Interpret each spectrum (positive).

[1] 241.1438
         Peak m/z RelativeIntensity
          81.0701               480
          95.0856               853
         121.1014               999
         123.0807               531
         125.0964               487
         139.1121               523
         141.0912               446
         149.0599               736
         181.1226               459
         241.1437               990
Composition C13H21O4+; not identified further. Elutes at 3.2 min.
Peak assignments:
- 241.1437 precursor
- 181.1226 C11H17O2+ (loss of C2H4O2)
- 141.0912 C8H13O2+
- 139.1121 C9H15O+
- 125.0964 C8H13O+
- 123.0807 C8H11O+
- 121.1014 C9H13+
- 95.0856 C7H11+
- 81.0701 C6H9+

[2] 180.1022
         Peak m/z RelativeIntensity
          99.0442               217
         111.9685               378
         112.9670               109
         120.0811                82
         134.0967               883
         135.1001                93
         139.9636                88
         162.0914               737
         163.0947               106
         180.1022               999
Ion C10H14NO2+, likely [M+H]+ of C10H13NO2; structure open. Elutes at 3.3 min.
Peak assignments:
- 180.1022 precursor
- 162.0914 C10H12NO+ (loss of H2O)
- 134.0967 C9H12N+ (loss of CH2O2)
- 120.0811 C8H10N+ (loss of C2H4O2)
- 99.0442 C5H7O2+ (loss of C5H7N)

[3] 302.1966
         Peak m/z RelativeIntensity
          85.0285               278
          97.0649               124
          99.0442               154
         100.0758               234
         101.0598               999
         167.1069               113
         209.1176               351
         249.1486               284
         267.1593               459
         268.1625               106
Composition C15H28NO5+; not identified further. Elutes at 3.2 min.
Peak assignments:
- 267.1593 C15H23O4+ (loss of H2O + NH3)
- 249.1486 C15H21O3+ (loss of 2 H2O + NH3)
- 209.1176 C12H17O3+ (loss of C3H11NO2)
- 167.1069 C10H15O2+
- 101.0598 C5H9O2+
- 99.0442 C5H7O2+
- 97.0649 C6H9O+
- 85.0285 C4H5O2+

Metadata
Sample origin: Homo sapiens
MS platform: Q Exactive
Study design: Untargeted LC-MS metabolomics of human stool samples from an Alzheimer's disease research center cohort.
Run details: material: stool
Title: U19 Stanford ADRC Samples
